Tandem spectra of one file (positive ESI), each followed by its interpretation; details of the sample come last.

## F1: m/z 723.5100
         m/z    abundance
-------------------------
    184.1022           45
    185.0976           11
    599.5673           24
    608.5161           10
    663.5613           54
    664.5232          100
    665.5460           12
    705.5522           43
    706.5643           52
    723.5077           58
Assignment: Unknown. RT = 1273 s

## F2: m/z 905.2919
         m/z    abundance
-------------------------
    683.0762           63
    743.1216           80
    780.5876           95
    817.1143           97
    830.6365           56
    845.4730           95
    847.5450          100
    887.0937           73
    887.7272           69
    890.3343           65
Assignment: Unknown. RT = 1132 s

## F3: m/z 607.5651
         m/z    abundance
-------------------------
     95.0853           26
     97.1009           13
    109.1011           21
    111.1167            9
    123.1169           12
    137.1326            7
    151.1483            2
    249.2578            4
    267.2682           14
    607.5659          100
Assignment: The ion is C39H75O4+. Class: Glycerolipids. RT = 1504 s

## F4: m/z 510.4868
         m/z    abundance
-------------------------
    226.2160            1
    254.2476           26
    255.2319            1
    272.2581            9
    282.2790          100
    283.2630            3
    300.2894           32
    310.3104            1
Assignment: Ion C32H64NO3+, likely [M+H]+ of C32H63NO3; structure open. Class: Fatty Acyls. RT = 1241 s.
Ranked candidates for C32H63NO3 [M+H]+: 2-(hexadecanoylamino)ethyl tetradecanoate, CCCCCCCCCCCCCCCC(=O)NCCOC(=O)CCCCCCCCCCCCC, p=0.24; N-(2-hydroxyethyl)-N-tetradecanoylhexadecanamide, CCCCCCCCCCCCCCCC(=O)N(CCO)C(=O)CCCCCCCCCCCCC, p=0.06; CCCCCCCCCCCCCCCC(=O)OCCNC(=O)CCCCCCCCCCCCC (in silico), p=0.03; something else, p=0.67

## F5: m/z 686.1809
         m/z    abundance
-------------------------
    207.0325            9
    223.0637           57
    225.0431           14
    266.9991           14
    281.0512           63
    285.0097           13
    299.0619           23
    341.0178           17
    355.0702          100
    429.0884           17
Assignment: No annotation. RT = 966 s

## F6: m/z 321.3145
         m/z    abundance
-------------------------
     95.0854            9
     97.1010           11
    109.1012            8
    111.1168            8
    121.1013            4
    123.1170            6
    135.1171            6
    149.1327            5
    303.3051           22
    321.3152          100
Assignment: Level 3: related to the [M+H-H2O]+ ion of Lactobacillic acid, CCCCCCC1CC1CCCCCCCCCC(=O)O, with +C3H6 (+42.0470 Da). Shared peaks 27, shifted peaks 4. That gives C22H41O+. RT = 829 s

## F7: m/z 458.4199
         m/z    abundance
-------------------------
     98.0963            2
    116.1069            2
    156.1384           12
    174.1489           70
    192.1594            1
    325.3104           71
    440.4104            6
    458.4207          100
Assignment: Ion C27H56NO4+, likely [M+H]+ of C27H55NO4; structure open. Class: Fatty Acyls. RT = 896 s.
Ranked candidates for C27H55NO4 [M+H]+: CCCCCCCCCCCCCCCCCC(=O)OC(C)CN(CC(C)O)CC(C)O (in silico), p=0.10; something else, p=0.90

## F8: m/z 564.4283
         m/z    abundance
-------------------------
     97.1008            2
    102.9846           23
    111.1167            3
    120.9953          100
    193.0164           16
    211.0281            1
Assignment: The ion is C30H62NO6S+. RT = 1018 s

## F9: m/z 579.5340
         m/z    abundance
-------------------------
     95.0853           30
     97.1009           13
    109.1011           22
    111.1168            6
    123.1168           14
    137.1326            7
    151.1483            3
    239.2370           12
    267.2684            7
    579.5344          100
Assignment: The ion is C37H71O4+. Class: Glycerolipids. RT = 1456 s

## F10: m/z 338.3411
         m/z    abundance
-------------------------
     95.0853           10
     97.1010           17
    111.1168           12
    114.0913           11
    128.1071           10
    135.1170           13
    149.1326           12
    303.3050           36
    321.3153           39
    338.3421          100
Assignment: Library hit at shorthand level: FA 22:1 amide | C22H43NO | [M+H]+. Compound class: fatty acid amide. RT = 827 s

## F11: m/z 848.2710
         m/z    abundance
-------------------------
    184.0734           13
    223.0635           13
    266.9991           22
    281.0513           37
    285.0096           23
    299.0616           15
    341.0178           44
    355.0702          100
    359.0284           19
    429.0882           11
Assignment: Unknown. RT = 1276 s

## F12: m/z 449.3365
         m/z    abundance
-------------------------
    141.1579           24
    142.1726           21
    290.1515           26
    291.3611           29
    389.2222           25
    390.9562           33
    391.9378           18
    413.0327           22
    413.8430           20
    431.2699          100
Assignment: Unassigned. RT = 781 s

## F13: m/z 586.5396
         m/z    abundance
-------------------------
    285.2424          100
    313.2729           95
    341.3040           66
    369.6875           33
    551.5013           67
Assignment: Level 3: DG 32:0 | C35H68O5 | [M+NH4]+. Sum composition; the individual chains are not resolved. RT = 1390 s

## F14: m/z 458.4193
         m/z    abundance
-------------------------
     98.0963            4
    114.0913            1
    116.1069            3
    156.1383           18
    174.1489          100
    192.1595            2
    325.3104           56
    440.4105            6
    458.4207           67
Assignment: The ion is C27H56NO4+. Class: Fatty Acyls. RT = 878 s

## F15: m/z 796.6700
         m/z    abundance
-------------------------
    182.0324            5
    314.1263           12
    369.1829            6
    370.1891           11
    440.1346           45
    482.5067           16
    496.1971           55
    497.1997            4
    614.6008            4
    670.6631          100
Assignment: Unassigned. RT = 892 s

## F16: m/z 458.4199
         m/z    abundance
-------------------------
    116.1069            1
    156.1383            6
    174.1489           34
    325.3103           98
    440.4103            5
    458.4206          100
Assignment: Ion C27H56NO4+, likely [M+H]+ of C27H55NO4; structure open. Class: Fatty Acyls. RT = 861 s

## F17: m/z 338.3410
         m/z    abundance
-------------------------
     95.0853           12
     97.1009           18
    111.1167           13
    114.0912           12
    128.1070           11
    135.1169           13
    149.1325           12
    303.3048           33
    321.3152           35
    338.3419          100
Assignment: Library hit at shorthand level: FA 22:1 amide | C22H43NO | [M+H]+. Compound class: fatty acid amide. RT = 846 s

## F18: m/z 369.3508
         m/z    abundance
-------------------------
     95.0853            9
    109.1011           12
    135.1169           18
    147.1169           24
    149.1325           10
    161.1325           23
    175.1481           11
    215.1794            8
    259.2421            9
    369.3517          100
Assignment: The ion is C27H45+. Class: Steroids and steroid derivatives. RT = 1611 s

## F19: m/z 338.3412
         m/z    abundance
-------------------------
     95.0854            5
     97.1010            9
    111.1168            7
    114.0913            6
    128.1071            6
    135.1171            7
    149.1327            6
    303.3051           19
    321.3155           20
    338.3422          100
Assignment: C22H43NO, seen as [M+H]+: FA 22:1 amide. RT = 855 s

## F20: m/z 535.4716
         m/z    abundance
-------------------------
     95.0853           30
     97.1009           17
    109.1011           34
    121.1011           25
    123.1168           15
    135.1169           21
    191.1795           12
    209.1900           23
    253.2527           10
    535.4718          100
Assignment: The ion is C34H63O4+. Class: Glycerolipids. RT = 840 s

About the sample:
Mass spectrometer: LTQ Velos ETD
Study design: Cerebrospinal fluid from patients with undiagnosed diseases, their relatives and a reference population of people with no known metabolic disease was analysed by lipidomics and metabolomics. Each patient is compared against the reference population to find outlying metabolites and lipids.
Method: LC-MS/MS lipidomics, positive mode
Run type: pooled QC
Study: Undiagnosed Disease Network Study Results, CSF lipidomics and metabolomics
